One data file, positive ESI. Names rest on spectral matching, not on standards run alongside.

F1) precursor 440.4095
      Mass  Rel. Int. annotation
  394.4044        100 C26H52NO+ (loss of CH2O2)
  158.1904         70 C10H24N+
  422.3993         17 C27H52NO2+ (loss of H2O)
  440.4100         12 precursor
  236.2373         12 C16H30N+
   85.1018         11   C6H13+
   71.0862         11   C5H11+
   83.0861          8   C6H11+
  237.2215          7 C16H29O+
  219.2109          7  C16H27+
   97.1016          6   C7H13+
   81.0705          6    C6H9+
   95.0860          6   C7H11+
  282.2433          5 C17H32NO2+ (loss of C10H22O)
  135.1169          5  C10H15+
  121.1014          5   C9H13+
  255.2316          5 C16H31O2+ (loss of C11H23NO)
Interpretation: Ion C27H54NO3+, likely [M+H]+ of C27H53NO3; structure open. Likely class: Fatty Acyls. tR 14.4 min.

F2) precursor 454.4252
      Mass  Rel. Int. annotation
  408.4198        100 C27H54NO+ (loss of CH2O2)
  158.1904         64 C10H24N+
  436.4151         19 C28H54NO2+ (loss of H2O)
  250.2529         13 C17H32N+
  454.4236         13 precursor
   85.1018         12   C6H13+
   71.0862         11   C5H11+
   83.0862          8   C6H11+
   95.0859          7   C7H11+
   81.0704          7    C6H9+
  251.2362          6
   97.1017          6   C7H13+
  413.2644          5
  172.2060          4 C11H26N+
  296.2590          4 C18H34NO2+ (loss of C10H22O)
  233.2267          4  C17H29+
Interpretation: Ion C28H56NO3+, likely [M+H]+ of C28H55NO3; structure open. Likely class: Fatty Acyls. tR 14.6 min.

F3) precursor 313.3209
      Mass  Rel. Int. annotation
  313.3213        100 precursor
   74.0971         34  C4H12N+
  214.2528         18 C14H32N+ (loss of C5H9NO)
   71.0862          8   C5H11+
   85.1017          5   C6H13+
Interpretation: Ion C19H41N2O+, likely [M+H]+ of C19H40N2O; structure open. Likely class: Organic carbonic acids and derivatives. tR 14.8 min.
Possible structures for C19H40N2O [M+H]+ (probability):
1-butyl-3-tetradecylurea, CCCCCCCCCCCCCCNC(=O)NCCCC 0.13
other 0.87

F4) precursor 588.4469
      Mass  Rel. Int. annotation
  313.2371        100 C18H33O4+
  201.1121         26 C10H17O4+
  129.0547         24  C6H9O3+
  101.0587         22
  111.0430         22
  147.0651         21 C6H11O4+
   83.0485          5   C5H7O+
   71.0850          4   C5H11+
Interpretation: Ion C32H62NO8+, likely [M+NH4]+ of C32H58O8; structure open. tR 14.8 min.

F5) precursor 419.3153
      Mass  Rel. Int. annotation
   71.0862        100   C5H11+
  149.0234         92  C8H5O3+
   85.1018         64   C6H13+
  123.0417          5
  167.0336          4  C8H7O4+
Interpretation: Level 4: C26H43O4+. tR 15.0 min.

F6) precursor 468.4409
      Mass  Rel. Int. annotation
  422.4356        100 C28H56NO+ (loss of CH2O2)
  172.2060         62 C11H26N+
  450.4306         21 C29H56NO2+ (loss of H2O)
  468.4420         14 precursor
   71.0862         12   C5H11+
  250.2529         12 C17H32N+
   85.1016         10   C6H13+
   83.0862          7   C6H11+
   95.0860          6   C7H11+
  251.2374          6 C17H31O+
   81.0705          5    C6H9+
  158.1903          5 C10H24N+
   97.1016          5   C7H13+
  296.2585          4 C18H34NO2+ (loss of C11H24O)
Interpretation: Ion C29H58NO3+, likely [M+H]+ of C29H57NO3; structure open. Likely class: Fatty Acyls. tR 15.1 min.

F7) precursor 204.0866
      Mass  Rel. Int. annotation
  138.0550        100 C7H8NO2+ (loss of CH6O3)
  126.0551         43 C6H8NO2+ (loss of C2H6O3)
   84.0450         28 C4H6NO+ (loss of C4H8O4)
  144.0656         25 C6H10NO3+ (loss of C2H4O2)
   96.0448         14 C5H6NO+ (loss of C3H8O4)
  168.0656         11 C8H10NO3+ (loss of 2 H2O)
   98.0605          9 C5H8NO+ (loss of C3H6O4)
  109.0287          5 C6H5O2+ (loss of C2H9NO3)
   97.0289          4 C5H5O2+ (loss of C3H9NO3)
Interpretation: C8H15NO6, seen as [M+H-H2O]+. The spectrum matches N-acetylglucosamine, CC(O)=NC1C(O)OC(CO)C(O)C1O (MSI level 2). The isomer N-Acetyl-D-Mannosamine (CC(=O)NC(C=O)C(O)C(O)C(O)CO) fits about as well. Class: Organic oxygen compounds > Organooxygen compounds. tR 15.1 min.

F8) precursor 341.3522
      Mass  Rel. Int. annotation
  130.1591        100  C8H20N+
  341.3525         41 precursor
   74.0971         10  C4H12N+
  156.1383          8 C9H18NO+ (loss of C12H27N)
Interpretation: Ion C21H45N2O+, likely [M+H]+ of C21H44N2O; structure open. tR 15.1 min.
Possible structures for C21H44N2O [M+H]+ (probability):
1,1-dibutyl-3-dodecylurea, CCCCCCCCCCCCNC(=O)N(CCCC)CCCC 0.48
other 0.52

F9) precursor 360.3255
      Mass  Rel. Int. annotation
  105.0703        100    C8H9+
  360.3259         53 precursor
  122.0966         44  C8H12N+
   95.0860          4   C7H11+
Interpretation: Ion C24H42NO+, likely [M+H]+ of C24H41NO; structure open. Likely class: Fatty Acyls. tR 15.2 min.
Possible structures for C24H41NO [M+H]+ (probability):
C16 0 N-Acyl 2-phenylethylamine, CCCCCCCCCCCCCCCC(=O)NCCc1ccccc1 0.30
other 0.70

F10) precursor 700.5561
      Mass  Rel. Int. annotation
   89.0603        100  C4H9O2+
  133.0861         50 C6H13O3+
   71.0862         19   C5H11+
   85.1018         18   C6H13+
  177.1124         18 C8H17O4+
   87.0446         10  C4H7O2+
   73.0654          8   C4H9O+
   97.1017          8   C7H13+
  117.0912          8 C6H13O2+
   83.0863          6   C6H11+
  313.3084          5
  111.1176          5   C8H15+
Interpretation: Ion C36H78NO11+, likely [M+NH4]+ of C36H74O11; structure open. Likely class: Organooxygen compounds. tR 15.2 min.
Possible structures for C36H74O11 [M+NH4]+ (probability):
CCCCCCCCCCCCCCCCOCCOCCOCCOCCOCCOCCOCCOCCOCCOCCO 0.50
other 0.50

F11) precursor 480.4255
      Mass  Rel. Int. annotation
   89.0603        100
  133.0860         53
  463.3994         27 C26H55O6+ (loss of NH3)
   71.0862         25   C5H11+
  239.1490         22 C10H23O6+
   85.1017         21   C6H13+
  177.1122         11
  313.3059          7
   97.1019          6   C7H13+
  107.0708          5 C4H11O3+
   83.0861          5   C6H11+
Interpretation: Ion C26H58NO6+, likely [M+NH4]+ of C26H54O6; structure open. Likely class: Organooxygen compounds. tR 15.2 min.
Possible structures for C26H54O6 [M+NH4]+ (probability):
2-[2-[2-[2-(2-hexadecoxyethoxy)ethoxy]ethoxy]ethoxy]ethanol, CCCCCCCCCCCCCCCCOCCOCCOCCOCCOCCO 0.48
other 0.52

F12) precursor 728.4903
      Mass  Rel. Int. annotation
  435.3105        100 C26H43O5+
  125.0963         78  C8H13O+
  149.0962         45 C10H13O+
  107.0859         39   C8H11+
  265.1805         18 C16H25O3+
  417.2999         18 C26H41O4+
  167.1063         17 C10H15O2+
  675.4425         16
  657.4324         16
  123.0807         15  C8H11O+
  293.2110         14 C18H29O3+
  153.0912         13 C9H13O2+
   95.0862         12   C7H11+
  247.1690         11 C16H23O2+
  109.1016         11   C8H13+
  728.4940         11 precursor
  121.1019          9   C9H13+
  171.1015          8 C9H15O3+
  109.0649          7   C7H9O+
  165.1281          7 C11H17O+
  163.1120          7 C11H15O+
  275.2002          6 C18H27O2+
  223.1330          6 C13H19O3+
  461.3278          6 C28H45O5+
   93.0703          5    C7H9+
   83.0862          5   C6H11+
  135.0798          5  C9H11O+
  177.1276          4 C12H17O+
  484.9087          4
   81.0707          4    C6H9+
  558.4086          4
  111.0804          4  C7H11O+
  137.0960          4  C9H13O+
Interpretation: Ion C39H70NO11+, likely [M+NH4]+ of C39H66O11; structure open. tR 15.4 min.
Possible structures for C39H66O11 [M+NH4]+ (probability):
O-Demethylabierixin, CC(=CC(C)C(=O)O)CCC(O)CC1CC(O)C(C)C2(O1)OC(C)(C1CCC(C)(C3OC(C4OC(O)(CO)C(C)CC4C)CC3C)O1)CC2C 0.07
CC1CC(C)C(O)(CO)OC1C1CC(C)C(C2(C)CCC(C3(C)CC(C)C4(OC(CC5CCC(C)C(C(C)C(=O)O)O5)CC(O)C4C)O3)O2)O1 (in silico) 0.04
C=CCOC(=O)C(C)C(OC)C(C)C1OC2(CCC(C)(C3CCC(CC)(C4OC(C5OC(O)(CO)C(C)CC5C)CC4C)O3)O2)CC(O)C1C 0.03
other 0.86

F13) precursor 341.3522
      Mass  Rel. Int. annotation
  341.3525        100 precursor
  158.1904         29 C10H24N+ (loss of C11H21NO)
   71.0862         12   C5H11+
  130.1591         12  C8H20N+
   85.1018          8   C6H13+
  186.2216          8 C12H28N+ (loss of C9H17NO)
Interpretation: Ion C21H45N2O+, likely [M+H]+ of C21H44N2O; structure open. tR 15.5 min.

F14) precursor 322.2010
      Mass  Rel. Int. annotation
  191.1067        100 C12H15O2+ (loss of C6H13NO2)
  163.1118         67 C11H15O+ (loss of C7H13NO3)
  119.0858         51   C9H11+
  145.1012         47 C11H13+ (loss of C7H15NO4)
   91.0546         15    C7H7+
   86.0971         13  C5H12N+
  117.0701         13    C9H9+
  135.1170         12 C10H15+ (loss of C8H13NO4)
  121.1013          9   C9H13+
  105.0701          8    C8H9+
   93.0705          6    C7H9+
  121.0647          5   C8H9O+
  322.2027          5 precursor
  276.1967          5 C17H26NO2+ (loss of CH2O2)
  147.1177          4 C11H15+ (loss of C7H13NO4)
Interpretation: Neutral formula C18H27NO4 ([M+H]+); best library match CFA-L-isoleucine, SMILES CCC1C=C(C(=O)NC(C(=O)O)C(C)CC)C2CCC(=O)C2C1. The spectrum does not separate it from CCC1CC2C(=O)CCC2C(C(=O)N=C(C(=O)O)C(C)CC)C1. tR 15.7 min.

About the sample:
Acquired on: Q Exactive
Medium: modified maltose-yeast extract-malt extract agar
Run type: medium control
Data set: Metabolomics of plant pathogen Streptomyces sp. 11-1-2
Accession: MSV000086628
